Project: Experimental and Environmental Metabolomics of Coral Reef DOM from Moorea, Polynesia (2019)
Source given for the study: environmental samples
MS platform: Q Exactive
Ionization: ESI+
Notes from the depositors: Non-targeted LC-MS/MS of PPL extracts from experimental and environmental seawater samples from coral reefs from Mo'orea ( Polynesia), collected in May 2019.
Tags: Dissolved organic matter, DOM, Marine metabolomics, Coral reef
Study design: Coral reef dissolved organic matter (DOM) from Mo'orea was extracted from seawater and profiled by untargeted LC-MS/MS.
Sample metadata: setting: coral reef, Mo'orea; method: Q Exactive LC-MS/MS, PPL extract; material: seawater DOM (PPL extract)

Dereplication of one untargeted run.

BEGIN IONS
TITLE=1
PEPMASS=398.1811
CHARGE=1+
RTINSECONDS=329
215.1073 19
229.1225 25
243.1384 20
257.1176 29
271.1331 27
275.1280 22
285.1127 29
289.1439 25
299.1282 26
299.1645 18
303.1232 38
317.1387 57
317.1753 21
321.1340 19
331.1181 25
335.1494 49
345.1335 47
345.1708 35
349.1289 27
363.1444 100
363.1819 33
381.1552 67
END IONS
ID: Ion C19H28NO8+, likely [M+NH4]+ of C19H24O8; structure open.
Peak formulas, by exact mass: 215.1073 C14H15O2+; 229.1225 C15H17O2+; 243.1384 C16H19O2+; 257.1176 C16H17O3+; 271.1331 C17H19O3+; 275.1280 C16H19O4+; 285.1127 C17H17O4+; 289.1439 C17H21O4+; 299.1282 C18H19O4+ (CH9NO4 lost); 303.1232 C17H19O5+ (C2H9NO3 lost); 317.1387 C18H21O5+ (CH7NO3 lost); 321.1340 C17H21O6+ (C2H7NO2 lost); 331.1181 C18H19O6+ (CH9NO2 lost); 335.1494 C18H23O6+ (CH5NO2 lost); 345.1335 C19H21O6+ (2 H2O + NH3 lost); 349.1289 C18H21O7+ (CH7NO lost); 363.1444 C19H23O7+ (H2O + NH3 lost); 381.1552 C19H25O8+ (NH3 lost)

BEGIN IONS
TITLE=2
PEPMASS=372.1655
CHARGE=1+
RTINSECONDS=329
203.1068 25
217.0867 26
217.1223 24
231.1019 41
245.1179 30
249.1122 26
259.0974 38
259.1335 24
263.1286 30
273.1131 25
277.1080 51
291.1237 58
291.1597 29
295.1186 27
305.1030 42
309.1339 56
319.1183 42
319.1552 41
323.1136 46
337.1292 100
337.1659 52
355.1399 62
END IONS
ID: Ion C17H26NO8+, likely [M+NH4]+ of C17H22O8; structure open.
Peak formulas, by exact mass: 203.1068 C13H15O2+; 217.1223 C14H17O2+; 231.1019 C14H15O3+; 245.1179 C15H17O3+; 249.1122 C14H17O4+; 259.0974 C15H15O4+; 259.1335 C16H19O3+; 263.1286 C15H19O4+; 273.1131 C16H17O4+ (CH9NO4 lost); 277.1080 C15H17O5+ (C2H9NO3 lost); 291.1237 C16H19O5+ (CH7NO3 lost); 295.1186 C15H19O6+ (C2H7NO2 lost); 305.1030 C16H17O6+ (CH9NO2 lost); 309.1339 C16H21O6+ (CH5NO2 lost); 319.1183 C17H19O6+ (2 H2O + NH3 lost); 323.1136 C16H19O7+ (CH7NO lost); 337.1292 C17H21O7+ (H2O + NH3 lost); 355.1399 C17H23O8+ (NH3 lost)

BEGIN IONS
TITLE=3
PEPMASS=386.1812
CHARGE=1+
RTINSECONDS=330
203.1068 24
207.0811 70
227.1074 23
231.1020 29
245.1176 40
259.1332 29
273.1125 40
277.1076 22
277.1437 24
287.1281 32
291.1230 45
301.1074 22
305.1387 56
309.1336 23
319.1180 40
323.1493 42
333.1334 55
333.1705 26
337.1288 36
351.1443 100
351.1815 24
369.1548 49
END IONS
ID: Ion C18H28NO8+, likely [M+NH4]+ of C18H24O8; structure open.
Peak formulas, by exact mass: 203.1068 C13H15O2+; 207.0811 C15H11O+; 227.1074 C15H15O2+; 245.1176 C15H17O3+; 259.1332 C16H19O3+; 273.1125 C16H17O4+; 277.1076 C15H17O5+; 277.1437 C16H21O4+; 287.1281 C17H19O4+ (CH9NO4 lost); 291.1230 C16H19O5+ (C2H9NO3 lost); 301.1074 C17H17O5+ (CH11NO3 lost); 305.1387 C17H21O5+ (CH7NO3 lost); 309.1336 C16H21O6+ (C2H7NO2 lost); 319.1180 C17H19O6+ (CH9NO2 lost); 323.1493 C17H23O6+ (CH5NO2 lost); 333.1334 C18H21O6+ (2 H2O + NH3 lost); 337.1288 C17H21O7+ (CH7NO lost); 351.1443 C18H23O7+ (H2O + NH3 lost); 369.1548 C18H25O8+ (NH3 lost)

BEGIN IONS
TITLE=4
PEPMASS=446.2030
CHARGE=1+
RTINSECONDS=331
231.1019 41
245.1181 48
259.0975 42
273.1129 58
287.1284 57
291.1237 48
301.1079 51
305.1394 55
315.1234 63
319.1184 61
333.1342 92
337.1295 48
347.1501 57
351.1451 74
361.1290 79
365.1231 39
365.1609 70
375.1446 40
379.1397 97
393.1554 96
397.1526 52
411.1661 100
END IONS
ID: Ion C20H32NO10+, likely [M+NH4]+ of C20H28O10; structure open.
Peak formulas, by exact mass: 231.1019 C14H15O3+; 245.1181 C15H17O3+; 287.1284 C17H19O4+; 301.1079 C17H17O5+; 305.1394 C17H21O5+; 315.1234 C18H19O5+; 319.1184 C17H19O6+; 333.1342 C18H21O6+; 337.1295 C17H21O7+; 347.1501 C19H23O6+ (CH9NO4 lost); 351.1451 C18H23O7+ (C2H9NO3 lost); 361.1290 C19H21O7+ (CH11NO3 lost); 365.1231 C18H21O8+ (C2H11NO2 lost); 365.1609 C19H25O7+ (CH7NO3 lost); 375.1446 C20H23O7+ (H9NO3 lost); 379.1397 C19H23O8+ (CH9NO2 lost); 393.1554 C20H25O8+ (2 H2O + NH3 lost); 411.1661 C20H27O9+ (H2O + NH3 lost)

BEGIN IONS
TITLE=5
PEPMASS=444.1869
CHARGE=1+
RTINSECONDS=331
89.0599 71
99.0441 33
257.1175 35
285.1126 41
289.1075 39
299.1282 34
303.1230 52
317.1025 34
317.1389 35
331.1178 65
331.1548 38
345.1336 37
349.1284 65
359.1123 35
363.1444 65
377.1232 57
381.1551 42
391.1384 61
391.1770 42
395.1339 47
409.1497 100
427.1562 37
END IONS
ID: Ion C20H30NO10+, likely [M+NH4]+ of C20H26O10; structure open.
Peak formulas, by exact mass: 89.0599 C4H9O2+; 99.0441 C5H7O2+; 285.1126 C17H17O4+; 299.1282 C18H19O4+; 303.1230 C17H19O5+; 317.1025 C17H17O6+; 317.1389 C18H21O5+; 331.1178 C18H19O6+; 331.1548 C19H23O5+; 345.1336 C19H21O6+ (CH9NO4 lost); 349.1284 C18H21O7+ (C2H9NO3 lost); 359.1123 C19H19O7+ (CH11NO3 lost); 363.1444 C19H23O7+ (CH7NO3 lost); 377.1232 C19H21O8+ (CH9NO2 lost); 381.1551 C19H25O8+ (CH5NO2 lost); 391.1384 C20H23O8+ (2 H2O + NH3 lost); 395.1339 C19H23O9+ (CH7NO lost); 409.1497 C20H25O9+ (H2O + NH3 lost)

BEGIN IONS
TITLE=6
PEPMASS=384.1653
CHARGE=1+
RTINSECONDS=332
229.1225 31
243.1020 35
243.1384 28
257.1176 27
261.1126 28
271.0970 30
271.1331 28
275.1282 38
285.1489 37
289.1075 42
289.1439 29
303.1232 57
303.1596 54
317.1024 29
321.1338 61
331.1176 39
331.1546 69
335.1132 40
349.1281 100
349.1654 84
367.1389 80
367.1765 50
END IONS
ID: The ion is C18H26NO8+.
Peak formulas, by exact mass: 229.1225 C15H17O2+; 243.1020 C15H15O3+; 243.1384 C16H19O2+; 257.1176 C16H17O3+; 261.1126 C15H17O4+; 271.0970 C16H15O4+; 271.1331 C17H19O3+; 275.1282 C16H19O4+; 289.1075 C16H17O5+ (C2H9NO3 lost); 289.1439 C17H21O4+ (CH5NO4 lost); 303.1232 C17H19O5+ (CH7NO3 lost); 317.1024 C17H17O6+ (CH9NO2 lost); 321.1338 C17H21O6+ (CH5NO2 lost); 331.1176 C18H19O6+ (2 H2O + NH3 lost); 335.1132 C17H19O7+ (CH7NO lost); 349.1281 C18H21O7+ (H2O + NH3 lost); 367.1389 C18H23O8+ (NH3 lost)

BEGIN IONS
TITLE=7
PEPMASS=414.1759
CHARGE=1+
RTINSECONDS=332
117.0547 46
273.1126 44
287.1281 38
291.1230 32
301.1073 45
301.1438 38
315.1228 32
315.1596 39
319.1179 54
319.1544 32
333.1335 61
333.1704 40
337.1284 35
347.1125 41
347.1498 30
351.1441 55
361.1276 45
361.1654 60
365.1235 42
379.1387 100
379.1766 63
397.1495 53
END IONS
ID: Ion C19H28NO9+, likely [M+NH4]+ of C19H24O9; structure open.
Peak formulas, by exact mass: 117.0547 C5H9O3+; 273.1126 C16H17O4+; 287.1281 C17H19O4+; 291.1230 C16H19O5+; 301.1073 C17H17O5+; 301.1438 C18H21O4+; 315.1228 C18H19O5+ (CH9NO4 lost); 319.1179 C17H19O6+ (C2H9NO3 lost); 319.1544 C18H23O5+ (CH5NO4 lost); 333.1335 C18H21O6+ (CH7NO3 lost); 337.1284 C17H21O7+ (C2H7NO2 lost); 347.1125 C18H19O7+ (CH9NO2 lost); 351.1441 C18H23O7+ (CH5NO2 lost); 361.1276 C19H21O7+ (2 H2O + NH3 lost); 365.1235 C18H21O8+ (CH7NO lost); 379.1387 C19H23O8+ (H2O + NH3 lost); 397.1495 C19H25O9+ (NH3 lost)

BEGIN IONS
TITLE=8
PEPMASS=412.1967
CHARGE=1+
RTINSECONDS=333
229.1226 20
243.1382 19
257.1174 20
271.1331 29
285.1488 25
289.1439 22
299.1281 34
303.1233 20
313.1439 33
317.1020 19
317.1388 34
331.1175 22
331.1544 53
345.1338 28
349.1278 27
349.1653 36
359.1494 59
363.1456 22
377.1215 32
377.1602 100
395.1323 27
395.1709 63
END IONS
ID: Ion C20H30NO8+, likely [M+NH4]+ of C20H26O8; structure open.
Peak formulas, by exact mass: 229.1226 C15H17O2+; 243.1382 C16H19O2+; 271.1331 C17H19O3+; 285.1488 C18H21O3+; 289.1439 C17H21O4+; 299.1281 C18H19O4+; 303.1233 C17H19O5+; 313.1439 C19H21O4+ (CH9NO4 lost); 317.1020 C17H17O6+ (C3H13NO2 lost); 317.1388 C18H21O5+ (C2H9NO3 lost); 331.1175 C18H19O6+ (C2H11NO2 lost); 331.1544 C19H23O5+ (CH7NO3 lost); 345.1338 C19H21O6+ (CH9NO2 lost); 349.1278 C18H21O7+ (C2H9NO lost); 349.1653 C19H25O6+ (CH5NO2 lost); 359.1494 C20H23O6+ (2 H2O + NH3 lost); 377.1602 C20H25O7+ (H2O + NH3 lost); 395.1709 C20H27O8+ (NH3 lost)

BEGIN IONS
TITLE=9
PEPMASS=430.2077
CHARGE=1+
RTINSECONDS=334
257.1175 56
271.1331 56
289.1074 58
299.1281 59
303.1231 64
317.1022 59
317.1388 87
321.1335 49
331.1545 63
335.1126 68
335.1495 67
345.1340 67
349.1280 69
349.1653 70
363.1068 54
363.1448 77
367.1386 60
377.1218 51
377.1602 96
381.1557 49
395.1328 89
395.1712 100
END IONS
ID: Ion C20H32NO9+, likely [M+NH4]+ of C20H28O9; structure open.
Peak formulas, by exact mass: 271.1331 C17H19O3+; 299.1281 C18H19O4+; 303.1231 C17H19O5+; 317.1022 C17H17O6+; 317.1388 C18H21O5+; 321.1335 C17H21O6+; 331.1545 C19H23O5+ (CH9NO4 lost); 335.1126 C17H19O7+ (C3H13NO2 lost); 335.1495 C18H23O6+ (C2H9NO3 lost); 345.1340 C19H21O6+ (CH11NO3 lost); 349.1280 C18H21O7+ (C2H11NO2 lost); 349.1653 C19H25O6+ (CH7NO3 lost); 363.1448 C19H23O7+ (CH9NO2 lost); 367.1386 C18H23O8+ (C2H9NO lost); 377.1602 C20H25O7+ (2 H2O + NH3 lost); 381.1557 C19H25O8+ (CH7NO lost); 395.1712 C20H27O8+ (H2O + NH3 lost)

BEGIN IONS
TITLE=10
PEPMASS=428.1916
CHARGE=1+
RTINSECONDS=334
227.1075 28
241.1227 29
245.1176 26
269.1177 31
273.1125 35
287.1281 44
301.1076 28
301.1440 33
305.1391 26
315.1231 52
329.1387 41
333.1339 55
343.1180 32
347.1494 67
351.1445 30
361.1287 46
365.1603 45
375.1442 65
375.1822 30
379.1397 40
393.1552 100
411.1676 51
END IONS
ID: Ion C20H30NO9+, likely [M+NH4]+ of C20H26O9; structure open.
Peak formulas, by exact mass: 227.1075 C15H15O2+; 245.1176 C15H17O3+; 269.1177 C17H17O3+; 287.1281 C17H19O4+; 301.1076 C17H17O5+; 301.1440 C18H21O4+; 305.1391 C17H21O5+; 315.1231 C18H19O5+; 329.1387 C19H21O5+ (CH9NO4 lost); 333.1339 C18H21O6+ (C2H9NO3 lost); 343.1180 C19H19O6+ (CH11NO3 lost); 347.1494 C19H23O6+ (CH7NO3 lost); 351.1445 C18H23O7+ (C2H7NO2 lost); 361.1287 C19H21O7+ (CH9NO2 lost); 365.1603 C19H25O7+ (CH5NO2 lost); 375.1442 C20H23O7+ (2 H2O + NH3 lost); 379.1397 C19H23O8+ (CH7NO lost); 393.1552 C20H25O8+ (H2O + NH3 lost)

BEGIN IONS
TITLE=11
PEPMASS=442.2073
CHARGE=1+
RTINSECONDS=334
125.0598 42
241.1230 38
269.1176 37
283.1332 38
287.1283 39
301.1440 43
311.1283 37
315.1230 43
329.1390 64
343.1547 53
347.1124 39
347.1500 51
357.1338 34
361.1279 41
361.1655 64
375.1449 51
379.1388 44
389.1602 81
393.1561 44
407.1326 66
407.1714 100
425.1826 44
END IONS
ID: Ion C21H32NO9+, likely [M+NH4]+ of C21H28O9; structure open.
Peak formulas, by exact mass: 125.0598 C7H9O2+; 241.1230 C16H17O2+; 283.1332 C18H19O3+; 301.1440 C18H21O4+; 311.1283 C19H19O4+; 315.1230 C18H19O5+; 329.1390 C19H21O5+; 343.1547 C20H23O5+ (CH9NO4 lost); 347.1124 C18H19O7+ (C3H13NO2 lost); 347.1500 C19H23O6+ (C2H9NO3 lost); 357.1338 C20H21O6+ (CH11NO3 lost); 361.1279 C19H21O7+ (C2H11NO2 lost); 361.1655 C20H25O6+ (CH7NO3 lost); 375.1449 C20H23O7+ (CH9NO2 lost); 379.1388 C19H23O8+ (C2H9NO lost); 389.1602 C21H25O7+ (2 H2O + NH3 lost); 393.1561 C20H25O8+ (CH7NO lost); 407.1714 C21H27O8+ (H2O + NH3 lost)

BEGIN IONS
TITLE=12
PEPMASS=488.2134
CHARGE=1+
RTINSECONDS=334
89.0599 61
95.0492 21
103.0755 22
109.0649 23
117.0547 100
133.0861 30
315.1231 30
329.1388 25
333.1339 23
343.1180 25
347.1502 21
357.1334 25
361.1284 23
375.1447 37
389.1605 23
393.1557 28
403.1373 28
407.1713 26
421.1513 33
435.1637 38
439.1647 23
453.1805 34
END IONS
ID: Ion C22H34NO11+, likely [M+NH4]+ of C22H30O11; structure open.
Peak formulas, by exact mass: 89.0599 C4H9O2+; 95.0492 C6H7O+; 103.0755 C5H11O2+; 109.0649 C7H9O+; 117.0547 C5H9O3+; 133.0861 C6H13O3+; 329.1388 C19H21O5+; 343.1180 C19H19O6+; 347.1502 C19H23O6+; 357.1334 C20H21O6+; 361.1284 C19H21O7+; 375.1447 C20H23O7+; 389.1605 C21H25O7+ (CH9NO4 lost); 393.1557 C20H25O8+ (C2H9NO3 lost); 407.1713 C21H27O8+ (CH7NO3 lost)

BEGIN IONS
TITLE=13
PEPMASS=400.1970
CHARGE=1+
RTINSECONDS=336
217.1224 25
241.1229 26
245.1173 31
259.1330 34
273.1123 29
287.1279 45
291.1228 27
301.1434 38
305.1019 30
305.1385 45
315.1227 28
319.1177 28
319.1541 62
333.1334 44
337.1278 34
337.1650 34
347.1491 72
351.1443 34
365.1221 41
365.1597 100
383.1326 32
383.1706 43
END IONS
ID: The ion is C19H30NO8+.
Peak formulas, by exact mass: 217.1224 C14H17O2+; 241.1229 C16H17O2+; 259.1330 C16H19O3+; 273.1123 C16H17O4+; 287.1279 C17H19O4+; 291.1228 C16H19O5+; 301.1434 C18H21O4+ (CH9NO4 lost); 305.1019 C16H17O6+ (C3H13NO2 lost); 305.1385 C17H21O5+ (C2H9NO3 lost); 315.1227 C18H19O5+ (CH11NO3 lost); 319.1177 C17H19O6+ (C2H11NO2 lost); 319.1541 C18H23O5+ (CH7NO3 lost); 333.1334 C18H21O6+ (CH9NO2 lost); 337.1278 C17H21O7+ (C2H9NO lost); 337.1650 C18H25O6+ (CH5NO2 lost); 347.1491 C19H23O6+ (2 H2O + NH3 lost); 351.1443 C18H23O7+ (CH7NO lost); 365.1597 C19H25O7+ (H2O + NH3 lost); 383.1706 C19H27O8+ (NH3 lost)

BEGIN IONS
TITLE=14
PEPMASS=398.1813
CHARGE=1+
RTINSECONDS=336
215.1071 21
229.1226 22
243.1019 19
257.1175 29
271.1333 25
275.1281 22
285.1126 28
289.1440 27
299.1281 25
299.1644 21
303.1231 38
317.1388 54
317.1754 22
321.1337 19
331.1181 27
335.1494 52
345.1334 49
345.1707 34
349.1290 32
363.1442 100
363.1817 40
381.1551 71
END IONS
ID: Ion C19H28NO8+, likely [M+NH4]+ of C19H24O8; structure open.
Peak formulas, by exact mass: 215.1071 C14H15O2+; 229.1226 C15H17O2+; 257.1175 C16H17O3+; 271.1333 C17H19O3+; 275.1281 C16H19O4+; 285.1126 C17H17O4+; 289.1440 C17H21O4+; 299.1281 C18H19O4+ (CH9NO4 lost); 303.1231 C17H19O5+ (C2H9NO3 lost); 317.1388 C18H21O5+ (CH7NO3 lost); 321.1337 C17H21O6+ (C2H7NO2 lost); 331.1181 C18H19O6+ (CH9NO2 lost); 335.1494 C18H23O6+ (CH5NO2 lost); 345.1334 C19H21O6+ (2 H2O + NH3 lost); 349.1290 C18H21O7+ (CH7NO lost); 363.1442 C19H23O7+ (H2O + NH3 lost); 381.1551 C19H25O8+ (NH3 lost)

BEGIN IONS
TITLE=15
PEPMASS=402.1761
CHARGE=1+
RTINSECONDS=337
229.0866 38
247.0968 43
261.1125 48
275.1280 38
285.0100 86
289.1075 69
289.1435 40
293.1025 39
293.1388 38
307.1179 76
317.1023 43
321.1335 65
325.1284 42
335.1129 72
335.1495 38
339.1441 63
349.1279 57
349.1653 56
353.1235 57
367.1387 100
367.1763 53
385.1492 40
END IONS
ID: Ion C18H28NO9+, likely [M+NH4]+ of C18H24O9; structure open.
Peak formulas, by exact mass: 261.1125 C15H17O4+; 275.1280 C16H19O4+; 289.1075 C16H17O5+; 289.1435 C17H21O4+; 293.1025 C15H17O6+; 293.1388 C16H21O5+; 307.1179 C16H19O6+ (C2H9NO3 lost); 317.1023 C17H17O6+ (CH11NO3 lost); 321.1335 C17H21O6+ (CH7NO3 lost); 325.1284 C16H21O7+ (C2H7NO2 lost); 335.1129 C17H19O7+ (CH9NO2 lost); 339.1441 C17H23O7+ (CH5NO2 lost); 349.1279 C18H21O7+ (2 H2O + NH3 lost); 353.1235 C17H21O8+ (CH7NO lost); 367.1387 C18H23O8+ (H2O + NH3 lost); 385.1492 C18H25O9+ (NH3 lost)

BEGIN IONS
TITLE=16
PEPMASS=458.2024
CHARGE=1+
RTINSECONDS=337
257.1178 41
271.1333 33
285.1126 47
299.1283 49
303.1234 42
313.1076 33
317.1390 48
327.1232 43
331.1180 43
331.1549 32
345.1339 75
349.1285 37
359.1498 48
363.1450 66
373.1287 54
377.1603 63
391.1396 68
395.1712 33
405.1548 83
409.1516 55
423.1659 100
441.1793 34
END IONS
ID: Ion C21H32NO10+, likely [M+NH4]+ of C21H28O10; structure open.
Peak formulas, by exact mass: 299.1283 C18H19O4+; 313.1076 C18H17O5+; 317.1390 C18H21O5+; 327.1232 C19H19O5+; 331.1180 C18H19O6+; 331.1549 C19H23O5+; 345.1339 C19H21O6+; 349.1285 C18H21O7+; 359.1498 C20H23O6+ (CH9NO4 lost); 363.1450 C19H23O7+ (C2H9NO3 lost); 373.1287 C20H21O7+ (CH11NO3 lost); 377.1603 C20H25O7+ (CH7NO3 lost); 391.1396 C20H23O8+ (CH9NO2 lost); 395.1712 C20H27O8+ (CH5NO2 lost); 405.1548 C21H25O8+ (2 H2O + NH3 lost); 423.1659 C21H27O9+ (H2O + NH3 lost)

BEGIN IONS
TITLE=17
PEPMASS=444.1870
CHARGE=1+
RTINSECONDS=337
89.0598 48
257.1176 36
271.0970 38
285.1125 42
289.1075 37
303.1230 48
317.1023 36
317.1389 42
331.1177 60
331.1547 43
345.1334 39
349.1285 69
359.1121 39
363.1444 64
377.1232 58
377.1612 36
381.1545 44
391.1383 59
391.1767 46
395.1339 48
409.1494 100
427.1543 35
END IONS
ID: Ion C20H30NO10+, likely [M+NH4]+ of C20H26O10; structure open.
Peak formulas, by exact mass: 89.0598 C4H9O2+; 285.1125 C17H17O4+; 303.1230 C17H19O5+; 317.1023 C17H17O6+; 317.1389 C18H21O5+; 331.1177 C18H19O6+; 331.1547 C19H23O5+; 345.1334 C19H21O6+ (CH9NO4 lost); 349.1285 C18H21O7+ (C2H9NO3 lost); 359.1121 C19H19O7+ (CH11NO3 lost); 363.1444 C19H23O7+ (CH7NO3 lost); 377.1232 C19H21O8+ (CH9NO2 lost); 381.1545 C19H25O8+ (CH5NO2 lost); 391.1383 C20H23O8+ (2 H2O + NH3 lost); 395.1339 C19H23O9+ (CH7NO lost); 409.1494 C20H25O9+ (H2O + NH3 lost)

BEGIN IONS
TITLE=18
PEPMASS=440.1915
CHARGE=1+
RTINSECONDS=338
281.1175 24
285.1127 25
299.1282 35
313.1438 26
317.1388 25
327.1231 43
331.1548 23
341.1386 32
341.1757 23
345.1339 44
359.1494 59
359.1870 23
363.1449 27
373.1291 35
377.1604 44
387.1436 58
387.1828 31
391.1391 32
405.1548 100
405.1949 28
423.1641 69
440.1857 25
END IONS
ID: Ion C21H30NO9+, likely [M+NH4]+ of C21H26O9; structure open.
Peak formulas, by exact mass: 281.1175 C18H17O3+; 299.1282 C18H19O4+; 313.1438 C19H21O4+; 317.1388 C18H21O5+; 327.1231 C19H19O5+; 331.1548 C19H23O5+; 341.1386 C20H21O5+ (CH9NO4 lost); 345.1339 C19H21O6+ (C2H9NO3 lost); 359.1494 C20H23O6+ (CH7NO3 lost); 363.1449 C19H23O7+ (C2H7NO2 lost); 373.1291 C20H21O7+ (CH9NO2 lost); 377.1604 C20H25O7+ (CH5NO2 lost); 387.1436 C21H23O7+ (2 H2O + NH3 lost); 391.1391 C20H23O8+ (CH7NO lost); 405.1548 C21H25O8+ (H2O + NH3 lost)

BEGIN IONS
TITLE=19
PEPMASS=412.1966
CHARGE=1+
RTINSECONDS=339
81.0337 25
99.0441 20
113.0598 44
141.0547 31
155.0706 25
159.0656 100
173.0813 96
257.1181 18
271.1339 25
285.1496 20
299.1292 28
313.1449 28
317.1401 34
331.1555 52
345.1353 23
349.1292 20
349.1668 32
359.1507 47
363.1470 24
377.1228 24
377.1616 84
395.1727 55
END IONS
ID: Ion C20H30NO8+, likely [M+NH4]+ of C20H26O8; structure open.
Peak formulas, by exact mass: 81.0337 C5H5O+; 99.0441 C5H7O2+; 113.0598 C6H9O2+; 141.0547 C7H9O3+; 155.0706 C8H11O3+; 159.0656 C7H11O4+; 173.0813 C8H13O4+; 271.1339 C17H19O3+; 285.1496 C18H21O3+; 299.1292 C18H19O4+; 349.1292 C18H21O7+ (C2H9NO lost)

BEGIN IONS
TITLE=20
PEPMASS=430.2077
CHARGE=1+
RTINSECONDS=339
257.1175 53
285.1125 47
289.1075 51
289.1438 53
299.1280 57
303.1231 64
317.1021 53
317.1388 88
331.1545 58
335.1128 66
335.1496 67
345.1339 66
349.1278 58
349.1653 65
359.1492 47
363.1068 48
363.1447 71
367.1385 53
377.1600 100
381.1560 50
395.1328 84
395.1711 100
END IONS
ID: Ion C20H32NO9+, likely [M+NH4]+ of C20H28O9; structure open.
Peak formulas, by exact mass: 285.1125 C17H17O4+; 289.1438 C17H21O4+; 299.1280 C18H19O4+; 303.1231 C17H19O5+; 317.1021 C17H17O6+; 317.1388 C18H21O5+; 331.1545 C19H23O5+ (CH9NO4 lost); 335.1128 C17H19O7+ (C3H13NO2 lost); 335.1496 C18H23O6+ (C2H9NO3 lost); 345.1339 C19H21O6+ (CH11NO3 lost); 349.1278 C18H21O7+ (C2H11NO2 lost); 349.1653 C19H25O6+ (CH7NO3 lost); 359.1492 C20H23O6+ (H9NO3 lost); 363.1447 C19H23O7+ (CH9NO2 lost); 367.1385 C18H23O8+ (C2H9NO lost); 377.1600 C20H25O7+ (2 H2O + NH3 lost); 381.1560 C19H25O8+ (CH7NO lost); 395.1711 C20H27O8+ (H2O + NH3 lost)

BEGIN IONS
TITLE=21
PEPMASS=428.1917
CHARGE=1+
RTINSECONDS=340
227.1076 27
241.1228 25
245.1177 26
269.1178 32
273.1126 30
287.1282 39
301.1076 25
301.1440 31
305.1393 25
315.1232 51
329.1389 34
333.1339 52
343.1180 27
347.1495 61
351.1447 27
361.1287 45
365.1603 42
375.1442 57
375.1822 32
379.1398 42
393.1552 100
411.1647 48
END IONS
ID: Ion C20H30NO9+, likely [M+NH4]+ of C20H26O9; structure open.
Peak formulas, by exact mass: 227.1076 C15H15O2+; 245.1177 C15H17O3+; 269.1178 C17H17O3+; 287.1282 C17H19O4+; 301.1076 C17H17O5+; 301.1440 C18H21O4+; 305.1393 C17H21O5+; 315.1232 C18H19O5+; 329.1389 C19H21O5+ (CH9NO4 lost); 333.1339 C18H21O6+ (C2H9NO3 lost); 343.1180 C19H19O6+ (CH11NO3 lost); 347.1495 C19H23O6+ (CH7NO3 lost); 351.1447 C18H23O7+ (C2H7NO2 lost); 361.1287 C19H21O7+ (CH9NO2 lost); 365.1603 C19H25O7+ (CH5NO2 lost); 375.1442 C20H23O7+ (2 H2O + NH3 lost); 379.1398 C19H23O8+ (CH7NO lost); 393.1552 C20H25O8+ (H2O + NH3 lost); 411.1647 C20H27O9+ (NH3 lost)

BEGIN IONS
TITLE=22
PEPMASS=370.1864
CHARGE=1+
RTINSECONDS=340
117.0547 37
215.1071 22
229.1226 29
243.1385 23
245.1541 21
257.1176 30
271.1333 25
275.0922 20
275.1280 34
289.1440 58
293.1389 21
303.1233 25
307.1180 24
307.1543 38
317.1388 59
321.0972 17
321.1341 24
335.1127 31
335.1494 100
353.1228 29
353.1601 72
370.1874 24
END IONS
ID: The ion is C18H28NO7+.
Peak formulas, by exact mass: 117.0547 C5H9O3+; 229.1226 C15H17O2+; 243.1385 C16H19O2+; 245.1541 C16H21O2+; 257.1176 C16H17O3+; 271.1333 C17H19O3+ (CH9NO4 lost); 275.0922 C15H15O5+ (C3H13NO2 lost); 275.1280 C16H19O4+ (C2H9NO3 lost); 289.1440 C17H21O4+ (CH7NO3 lost); 293.1389 C16H21O5+ (C2H7NO2 lost); 303.1233 C17H19O5+ (CH9NO2 lost); 307.1180 C16H19O6+ (C2H9NO lost); 307.1543 C17H23O5+ (CH5NO2 lost); 317.1388 C18H21O5+ (2 H2O + NH3 lost); 321.1341 C17H21O6+ (CH7NO lost); 335.1494 C18H23O6+ (H2O + NH3 lost); 353.1601 C18H25O7+ (NH3 lost); 370.1874 precursor

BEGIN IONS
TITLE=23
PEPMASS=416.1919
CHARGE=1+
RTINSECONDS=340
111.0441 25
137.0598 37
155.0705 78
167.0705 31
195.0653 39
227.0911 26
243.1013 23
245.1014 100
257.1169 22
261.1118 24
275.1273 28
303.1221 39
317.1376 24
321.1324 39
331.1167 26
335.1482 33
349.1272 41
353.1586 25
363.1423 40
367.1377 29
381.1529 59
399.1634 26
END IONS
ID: Ion C19H30NO9+, likely [M+NH4]+ of C19H26O9; structure open.
Peak formulas, by exact mass: 111.0441 C6H7O2+; 137.0598 C8H9O2+; 155.0705 C8H11O3+; 167.0705 C9H11O3+; 195.0653 C10H11O4+; 227.0911 C11H15O5+; 245.1014 C11H17O6+; 257.1169 C16H17O3+; 275.1273 C16H19O4+; 303.1221 C17H19O5+

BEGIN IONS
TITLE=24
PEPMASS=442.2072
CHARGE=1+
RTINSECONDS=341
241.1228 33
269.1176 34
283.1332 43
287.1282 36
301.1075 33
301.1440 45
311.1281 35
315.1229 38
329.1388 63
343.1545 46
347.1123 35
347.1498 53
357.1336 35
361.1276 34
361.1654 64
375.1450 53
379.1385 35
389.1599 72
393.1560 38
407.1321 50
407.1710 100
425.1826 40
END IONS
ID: Ion C21H32NO9+, likely [M+NH4]+ of C21H28O9; structure open.
Peak formulas, by exact mass: 241.1228 C16H17O2+; 283.1332 C18H19O3+; 301.1440 C18H21O4+; 311.1281 C19H19O4+; 315.1229 C18H19O5+; 329.1388 C19H21O5+; 343.1545 C20H23O5+ (CH9NO4 lost); 347.1123 C18H19O7+ (C3H13NO2 lost); 347.1498 C19H23O6+ (C2H9NO3 lost); 357.1336 C20H21O6+ (CH11NO3 lost); 361.1276 C19H21O7+ (C2H11NO2 lost); 361.1654 C20H25O6+ (CH7NO3 lost); 375.1450 C20H23O7+ (CH9NO2 lost); 379.1385 C19H23O8+ (C2H9NO lost); 389.1599 C21H25O7+ (2 H2O + NH3 lost); 393.1560 C20H25O8+ (CH7NO lost); 407.1710 C21H27O8+ (H2O + NH3 lost)

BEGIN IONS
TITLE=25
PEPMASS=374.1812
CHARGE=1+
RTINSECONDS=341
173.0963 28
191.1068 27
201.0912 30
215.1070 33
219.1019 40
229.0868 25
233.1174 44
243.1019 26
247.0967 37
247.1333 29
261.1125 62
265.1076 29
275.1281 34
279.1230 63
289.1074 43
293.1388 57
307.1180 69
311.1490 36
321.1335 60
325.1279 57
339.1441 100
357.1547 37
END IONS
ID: Ion C17H28NO8+, likely [M+NH4]+ of C17H24O8; structure open.
Peak formulas, by exact mass: 173.0963 C12H13O+; 191.1068 C12H15O2+; 201.0912 C13H13O2+; 215.1070 C14H15O2+; 229.0868 C14H13O3+; 233.1174 C14H17O3+; 243.1019 C15H15O3+; 247.0967 C14H15O4+; 247.1333 C15H19O3+; 261.1125 C15H17O4+; 265.1076 C14H17O5+; 275.1281 C16H19O4+ (CH9NO4 lost); 279.1230 C15H19O5+ (C2H9NO3 lost); 289.1074 C16H17O5+ (CH11NO3 lost); 293.1388 C16H21O5+ (CH7NO3 lost); 307.1180 C16H19O6+ (CH9NO2 lost); 311.1490 C16H23O6+ (CH5NO2 lost); 321.1335 C17H21O6+ (2 H2O + NH3 lost); 325.1279 C16H21O7+ (CH7NO lost); 339.1441 C17H23O7+ (H2O + NH3 lost); 357.1547 C17H25O8+ (NH3 lost)
